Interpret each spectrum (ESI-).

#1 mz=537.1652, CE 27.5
> 50 % at m/z 96.9602 [HO4S-], 451.1645 [C19H31O10S- loss of C3H2O3], 537.1647 [precursor].
15–50 % at m/z 493.1753 [C21H33O11S- loss of CO2].
4–15 % at m/z 59.0139 [C2H3O2-], 71.0140 [C3H3O2-], 79.9575, 103.0038 [C3H3O4-], 241.0029 [C6H9O8S-], 452.1682.
≤ 4 % at m/z 133.0145, 164.9868, 433.1522, 494.1801.
Likely formula C22H34O13S ([M-H]-, ion C22H33O13S-).

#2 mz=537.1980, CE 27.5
> 50 % at m/z 134.0375 [C8H6O2-•], 211.1341 [C12H19O3-], 345.1708 [C20H25O5-].
15–50 % at m/z 133.0296 [C8H5O2-], 178.0274 [C9H6O4-•], 327.1602 [C20H23O4-].
4–15 % at m/z 71.0138 [C3H3O2-], 96.9602, 115.0039 [C4H3O4-], 135.0460 [C8H7O2-], 137.0246 [C7H5O3-], 177.0201 [C9H5O4-], 309.1501 [C20H21O3-], 346.1736.
Best ion formula, uncertain: C26H33O12-.

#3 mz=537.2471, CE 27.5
> 50 % at m/z 197.1182 [C11H17O3-], 537.2463 [precursor].
15–50 % at m/z 78.9591 [O3P-], 152.9960 [C3H6O5P-], 309.2072 [C18H29O4-].
4–15 % at m/z 59.0139 [C2H3O2-], 61.9882, 96.9601, 98.9561, 111.0815 [C7H11O-], 169.1233 [C10H17O2-], 211.1336 [C12H19O3-], 227.0330 [C6H12O7P-], 291.1969 [C18H27O3-].
Likely formula C24H43O11P ([M-H]-, ion C24H42O11P-).

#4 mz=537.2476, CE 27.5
> 50 % at m/z 152.9960 [C3H6O5P-], 197.1185 [C11H17O3-], 537.2482 [precursor].
15–50 % at m/z 59.0139 [C2H3O2-], 78.9591 [O3P-], 96.9602, 309.2076 [C18H29O4-].
4–15 % at m/z 61.9884, 111.0816 [C7H11O-], 134.0373, 211.1344 [C12H19O3-], 227.0332 [C6H12O7P-], 291.1962, 451.1610.
Composition C24H42O11P-; not identified further.

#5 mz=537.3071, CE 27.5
> 50 % at m/z 59.0138 [C2H3O2-].
15–50 % at m/z 459.2764 [C27H39O6- loss of C2H6O3].
4–15 % at m/z 171.1026 [C9H15O3-], 249.1488, 477.2848.
≤ 4 % at m/z 61.9883, 96.9598, 169.0488, 205.1592, 209.1185, 211.1337, 233.1536, 385.2375, 423.1664.
Composition C29H45O9-; not identified further.

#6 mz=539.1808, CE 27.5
> 50 % at m/z 96.9602 [HO4S-], 453.1802 [C19H33O10S- loss of C3H2O3].
15–50 % at m/z 59.0138 [C2H3O2-], 79.9574, 495.1907 [C21H35O11S- loss of CO2], 539.1797 [precursor].
4–15 % at m/z 61.9883, 71.0138 [C3H3O2-], 95.9525, 103.0039 [C3H3O4-], 241.0021 [C6H9O8S-], 256.9969 [C6H9O9S-], 454.1841, 496.1909.
Likely formula C22H36O13S ([M-H]-, ion C22H35O13S-).

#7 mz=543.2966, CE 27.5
> 50 % at m/z 175.0402 [C10H7O3-], 543.2965 [precursor].
15–50 % at m/z 133.0297 [C8H5O2-], 134.0376 [C8H6O2-•], 135.0455 [C8H7O2-], 160.0167, 193.0506 [C10H9O4-], 451.2491 [C28H35O5- loss of C3H8O3], 469.2599 [C28H37O6- loss of C3H6O2].
4–15 % at m/z 105.0347 [C7H5O-], 132.0217, 148.0531 [C9H8O2-•], 161.0245 [C9H5O3-], 179.0351 [C9H7O4-].
Composition C31H43O8-; not identified further.

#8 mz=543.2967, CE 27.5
> 50 % at m/z 175.0401 [C10H7O3-], 543.2967 [precursor].
15–50 % at m/z 133.0297 [C8H5O2-], 134.0375 [C8H6O2-•], 135.0457 [C8H7O2-], 160.0168, 193.0503 [C10H9O4-], 451.2492 [C28H35O5- loss of C3H8O3], 469.2596 [C28H37O6- loss of C3H6O2].
4–15 % at m/z 132.0218, 148.0533 [C9H8O2-•], 149.0609 [C9H9O2-], 161.0244 [C9H5O3-], 179.0351 [C9H7O4-].
Composition C31H43O8-; not identified further.

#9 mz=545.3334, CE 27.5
> 50 % at m/z 59.0138 [C2H3O2-].
15–50 % at m/z 71.0138 [C3H3O2-], 89.0245 [C3H5O3-], 101.0245 [C4H5O3-], 113.0245 [C5H5O3-].
4–15 % at m/z 73.0295 [C3H5O2-], 85.0295 [C4H5O2-], 119.0351 [C4H7O4-], 161.0455 [C6H9O5-], 179.0562 [C6H11O6-], 485.3118 [C26H45O8- loss of C2H4O2], 503.3228 [C26H47O9- loss of C2H2O].
≤ 4 % at m/z 95.0139, 143.0349.
Composition C28H49O10-; not identified further.

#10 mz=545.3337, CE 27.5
> 50 % at m/z 59.0138 [C2H3O2-].
15–50 % at m/z 71.0139 [C3H3O2-], 485.3118 [C26H45O8- loss of C2H4O2], 503.3229 [C26H47O9- loss of C2H2O].
4–15 % at m/z 73.0295 [C3H5O2-], 83.0139 [C4H3O2-], 85.0295 [C4H5O2-], 89.0245 [C3H5O3-], 96.9601, 101.0245 [C4H5O3-], 113.0245 [C5H5O3-], 161.0454 [C6H9O5-], 467.3006, 486.3144.
Composition C28H49O10-; not identified further.

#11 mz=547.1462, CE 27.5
> 50 % at m/z 285.0405 [C15H9O6-].
15–50 % at m/z 255.0299, 283.0249, 547.1454 [precursor].
4–15 % at m/z 286.0442, 400.0800, 401.0875, 431.0981.
≤ 4 % at m/z 59.0139, 161.0247 [C9H5O3-], 169.0667 [C12H9O-], 211.0401 [C13H7O3-], 227.0341, 284.0306.
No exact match. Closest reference: Kaempferitrin, CC1OC(Oc2cc(O)c3c(=O)c(OC4OC(C)C(O)C(O)C4O)c(-c4ccc(O)cc4)oc3c2)C(O)C(O)C1O ([M-H]- 577.1563), shifted by -30.0106 (-CH2O). So [M-H]- of C26H28O13. The formula is firmer than the structure.

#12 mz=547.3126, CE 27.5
> 50 % at m/z 251.2017 [C16H27O2-].
15–50 % at m/z 253.0930 [C9H17O8-].
4–15 % at m/z 59.0139 [C2H3O2-], 252.2053.
≤ 4 % at m/z 71.0139, 89.0246, 101.0243, 108.0219, 113.0245, 119.0352, 152.0113, 161.0460, 233.1911, 235.0817.
Best ion formula, uncertain: C27H47O11-.

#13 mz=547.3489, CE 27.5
> 50 % at m/z 59.0138 [C2H3O2-].
15–50 % at m/z 71.0139 [C3H3O2-], 487.3278 [C26H47O8- loss of C2H4O2], 505.3387 [C26H49O9- loss of C2H2O].
4–15 % at m/z 85.0296 [C4H5O2-], 89.0245 [C3H5O3-], 101.0245 [C4H5O3-], 113.0246 [C5H5O3-], 116.0507, 161.0458 [C6H9O5-], 431.1813.
≤ 4 % at m/z 61.9883, 73.0295, 488.3321.
Composition C28H51O10-; not identified further.

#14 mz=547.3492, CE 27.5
> 50 % at m/z 59.0138 [C2H3O2-].
15–50 % at m/z 487.3278 [C26H47O8- loss of C2H4O2], 505.3385 [C26H49O9- loss of C2H2O].
4–15 % at m/z 71.0139 [C3H3O2-], 73.0295 [C3H5O2-], 85.0295 [C4H5O2-], 101.0245 [C4H5O3-], 113.0246 [C5H5O3-], 343.2850.
≤ 4 % at m/z 83.0139, 161.0456, 297.2432, 488.3314, 506.3407.
Composition C28H51O10-; not identified further.

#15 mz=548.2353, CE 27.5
> 50 % at m/z 61.9883.
15–50 % at m/z 59.0138 [C2H3O2-].
4–15 % at m/z 71.0139 [C3H3O2-].
≤ 4 % at m/z 57.0344, 79.9575, 85.0297, 95.9527, 96.9603, 101.0247, 113.0246, 161.0463, 183.1028, 209.0304, 488.3343.
Best ion formula, uncertain: C24H38NO13-.

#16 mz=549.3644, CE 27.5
> 50 % at m/z 59.0138 [C2H3O2-], 489.3434 [C26H49O8- loss of C2H4O2].
15–50 % at m/z 507.3538 [C26H51O9- loss of C2H2O].
4–15 % at m/z 71.0139 [C3H3O2-], 83.0139 [C4H3O2-], 85.0296 [C4H5O2-], 101.0245 [C4H5O3-], 113.0245 [C5H5O3-], 345.3010 [C20H41O4-], 490.3470.
≤ 4 % at m/z 57.0345, 73.0295, 299.2586, 508.3590.
Composition C28H53O10-; not identified further.

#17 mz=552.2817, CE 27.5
> 50 % at m/z 416.2446 [C24H34NO5-], 552.2816 [precursor].
15–50 % at m/z 125.0974 [C8H13O-], 228.1393 [C15H18NO-], 398.2337 [C24H32NO4-], 434.2537, 490.2812 [C27H40NO7- loss of CH2O3], 522.2711 [C27H40NO9- loss of CH2O], 534.2709 [C28H40NO9- loss of H2O].
4–15 % at m/z 59.0139 [C2H3O2-], 61.9884, 96.9602, 354.2440 [C23H32NO2-], 380.2230.
Best ion formula, uncertain: C28H42NO10-.

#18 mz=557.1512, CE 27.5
> 50 % at m/z 193.0508 [C10H9O4-].
15–50 % at m/z 134.0375 [C8H6O2-•], 178.0271 [C9H6O4-•], 355.1035 [C16H19O9-].
4–15 % at m/z 71.0139 [C3H3O2-], 115.0038 [C4H3O4-], 137.0245 [C7H5O3-], 149.0609 [C9H9O2-], 175.0399 [C10H7O3-], 279.0879 [C14H15O6-], 441.1399.
≤ 4 % at m/z 96.9603, 133.0143, 281.0815.
Likely formula C24H30O15 ([M-H]-, ion C24H29O15-).

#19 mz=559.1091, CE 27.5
> 50 % at m/z 133.0145 [C4H5O5-], 327.0877 [C18H15O6-].
15–50 % at m/z 71.0139 [C3H3O2-], 115.0039 [C4H3O4-], 119.0505 [C8H7O-], 163.0401 [C9H7O3-].
4–15 % at m/z 59.0715, 61.0160, 93.9668, 215.8314, 283.0978 [C17H15O4-], 376.8886, 391.6908, 437.0207.
Best ion formula, uncertain: C26H23O14-.

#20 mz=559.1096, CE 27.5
> 50 % at m/z 133.0146 [C4H5O5-].
15–50 % at m/z 71.0136 [C3H3O2-], 115.0035 [C4H3O4-], 119.0504 [C8H7O-], 134.0159, 163.0397 [C9H7O3-], 518.8718.
Composition C26H23O14-; not identified further.
Candidates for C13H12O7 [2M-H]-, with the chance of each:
- 2-(p-coumaroyl)malic acid, O=C(O)CC(OC(=O)C=Cc1ccc(O)cc1)C(=O)O: 0.30
- O=C(O)CC(O)C(=O)OC(=O)C=Cc1ccc(O)cc1: 0.05
- none of these: 0.65

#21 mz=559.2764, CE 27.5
> 50 % at m/z 59.0138 [C2H3O2-], 515.2858.
15–50 % at m/z 71.0139 [C3H3O2-], 96.9602.
4–15 % at m/z 61.9882, 73.0293 [C3H5O2-], 83.0139 [C4H3O2-], 85.0293 [C4H5O2-], 89.0246 [C3H5O3-], 101.0245 [C4H5O3-], 497.2723, 515.0974, 515.2097, 516.2870.
Composition C27H43O12-; not identified further.

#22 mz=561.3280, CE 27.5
> 50 % at m/z 59.0138 [C2H3O2-], 501.3071 [C26H45O9- loss of C2H4O2].
15–50 % at m/z 71.0138 [C3H3O2-], 85.0296 [C4H5O2-], 101.0245 [C4H5O3-], 519.3174 [C26H47O10- loss of C2H2O].
4–15 % at m/z 73.0295 [C3H5O2-], 83.0139 [C4H3O2-], 113.0246 [C5H5O3-], 209.1185 [C12H17O3-], 307.1916 [C18H27O4-], 357.2650 [C20H37O5-], 483.2968 [C26H43O8- loss of C2H6O3], 502.3108.
Composition C28H49O11-; not identified further.

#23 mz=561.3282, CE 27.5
> 50 % at m/z 59.0138 [C2H3O2-], 501.3071 [C26H45O9- loss of C2H4O2].
15–50 % at m/z 71.0139 [C3H3O2-], 85.0296 [C4H5O2-], 101.0245 [C4H5O3-], 113.0246 [C5H5O3-], 519.3176 [C26H47O10- loss of C2H2O].
4–15 % at m/z 57.0345 [C3H5O-], 73.0295 [C3H5O2-], 83.0139 [C4H3O2-], 96.9601, 137.0973 [C9H13O-], 161.0457 [C6H9O5-], 413.2542.
Composition C28H49O11-; not identified further.

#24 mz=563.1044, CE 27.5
> 50 % at m/z 59.0138 [C2H3O2-], 271.0247, 299.0199, 314.0434 [C16H10O7-•], 503.3222, 519.1133.
15–50 % at m/z 71.0139 [C3H3O2-], 85.0297 [C4H5O2-], 96.9602, 101.0246 [C4H5O3-], 283.0256, 315.0503, 477.1356, 521.3323.
Likely formula C25H24O15 ([M-H]-, ion C25H23O15-).
Candidates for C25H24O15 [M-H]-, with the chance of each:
- COc1cc(O)c2c(=O)c(OC3OC(COC(=O)CC(=O)O)C(O)C(O)C3O)c(-c3ccc(O)c(O)c3)oc2c1 (in silico): 0.07
- Isorhamnetin 3-(6''-malonylglucoside), COc1cc(-c2oc3cc(O)cc(O)c3c(=O)c2OC2OC(COC(=O)CC(=O)O)C(O)C(O)C2O)ccc1O: 0.05
- none of these: 0.88

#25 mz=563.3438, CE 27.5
> 50 % at m/z 59.0138 [C2H3O2-], 503.3228 [C26H47O9- loss of C2H4O2].
15–50 % at m/z 71.0139 [C3H3O2-], 101.0245 [C4H5O3-], 359.2802 [C20H39O5-], 521.3330 [C26H49O10- loss of C2H2O].
4–15 % at m/z 73.0295 [C3H5O2-], 83.0139 [C4H3O2-], 85.0296 [C4H5O2-], 96.9602, 113.0246 [C5H5O3-], 201.1500 [C11H21O3-], 283.0249, 504.3263.
Composition C28H51O11-; not identified further.

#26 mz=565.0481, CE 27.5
> 50 % at m/z 78.9591 [O3P-], 323.0286 [C9H12N2O9P-].
15–50 % at m/z 96.9697 [H2O4P-], 565.0480 [precursor].
4–15 % at m/z 111.0202 [C4H3N2O2-], 138.9803 [C2H4O5P-], 158.9254, 211.0019 [C5H8O7P-], 241.0119 [C6H10O8P-], 272.9577 [C5H7O9P2-], 384.9842 [C9H11N2O11P2-].
≤ 4 % at m/z 150.9803 [C3H4O5P-], 320.9779 [C8H6N2O10P-], 324.0333.
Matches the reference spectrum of Uridine diphosphate glucose. Formula C15H24N2O17P2, ion [M-H]-, structure O=c1ccn(C2OC(COP(=O)(O)OP(=O)(O)OC3OC(CO)C(O)C(O)C3O)C(O)C2O)c(=O)[nH]1. No standard was run, so an isomer is possible.

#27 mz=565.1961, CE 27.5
> 50 % at m/z 96.9602 [HO4S-], 479.1957 [C21H35O10S- loss of C3H2O3].
15–50 % at m/z 59.0139 [C2H3O2-], 79.9574, 256.9973 [C6H9O9S-], 521.2062 [C23H37O11S- loss of CO2], 565.1959 [precursor].
4–15 % at m/z 71.0138 [C3H3O2-], 95.9525, 103.0038 [C3H3O4-], 480.1983.
≤ 4 % at m/z 177.0408, 238.9873, 241.0019.
Likely formula C24H38O13S ([M-H]-, ion C24H37O13S-).

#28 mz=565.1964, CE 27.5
> 50 % at m/z 96.9602 [HO4S-], 479.1966 [C21H35O10S- loss of C3H2O3].
15–50 % at m/z 59.0139 [C2H3O2-], 256.9975 [C6H9O9S-], 521.2097, 565.1951 [precursor].
4–15 % at m/z 61.9884, 71.0138 [C3H3O2-], 79.9574, 95.9525, 103.0037 [C3H3O4-], 177.0407 [C6H9O6-], 238.9876 [C6H7O8S-], 299.0089 [C8H11O10S-].
Likely formula C24H38O13S ([M-H]-, ion C24H37O13S-).

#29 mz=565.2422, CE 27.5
> 50 % at m/z 78.9591 [O3P-], 152.9960 [C3H6O5P-], 565.2402 [precursor].
15–50 % at m/z 241.0118 [C6H10O8P-], 249.1861 [C16H25O2-], 315.0494 [C9H16O10P-].
4–15 % at m/z 61.9882, 96.9697 [H2O4P-], 223.0019 [C6H8O7P-], 333.2430.
≤ 4 % at m/z 59.0136, 116.0503, 259.0229, 548.2993.
[M-H]- of LPI 16:3, C25H43O12P (rule-based lipid annotation).

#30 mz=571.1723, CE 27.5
> 50 % at m/z 116.0507 [C8H6N-], 135.0453 [C8H7O2-], 393.1609 [C26H21N2O2-].
15–50 % at m/z 61.9883, 71.0138 [C3H3O2-], 115.0038 [C4H3O4-], 145.0620 [C5H9N2O3-], 147.0453 [C9H7O2-].
4–15 % at m/z 96.9601, 109.0296 [C6H5O2-], 133.0144 [C4H5O5-], 276.1031 [C18H14NO2-], 394.1644, 437.1511 [C27H21N2O4-].
The ion is best explained as C31H27N2O9-.

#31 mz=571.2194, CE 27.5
> 50 % at m/z 146.0374 [C9H6O2-•], 150.0323 [C8H6O3-•], 164.0480 [C9H8O3-•], 165.0558 [C9H9O3-], 179.0715 [C10H11O3-], 195.0664 [C10H11O4-], 343.1189 [C19H19O6-].
15–50 % at m/z 149.0244 [C8H5O3-], 161.0610 [C10H9O2-], 327.1237 [C19H19O5-], 523.1975 [C29H31O9- loss of CH4O2].
4–15 % at m/z 121.0297 [C7H5O2-], 122.0376 [C7H6O2-•], 312.1004.
Likely formula C30H36O11 ([M-H]-, ion C30H35O11-).

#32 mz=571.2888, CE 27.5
> 50 % at m/z 78.9591 [O3P-], 152.9959 [C3H6O5P-], 255.2330 [C16H31O2-], 571.2889 [precursor].
15–50 % at m/z 241.0120 [C6H10O8P-].
4–15 % at m/z 96.9697 [H2O4P-], 315.0485 [C9H16O10P-], 391.2251.
≤ 4 % at m/z 61.9884, 134.9854, 150.9801, 223.0013, 240.9868, 256.2363.
Fragments are those of a lysophosphatidylinositol. Mass fits LPI 16:0, C25H49O12P, as [M-H]-.

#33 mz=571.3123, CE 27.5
> 50 % at m/z 59.0138 [C2H3O2-].
15–50 % at m/z 61.9883, 70.0884, 71.0138 [C3H3O2-], 96.9604, 455.2646, 467.3022 [C26H43O7-].
4–15 % at m/z 85.0295 [C4H5O2-], 89.0244 [C3H5O3-], 101.0244 [C4H5O3-], 113.0246 [C5H5O3-], 145.0618, 161.0453 [C6H9O5-], 485.3150.
Composition C29H47O11-; not identified further.

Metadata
Source given for the study: Raphanus sativus
MS platform: Q Exactive
Project: Reference metabolome of Raphanus sativus, several tissues, redundant spectra removed
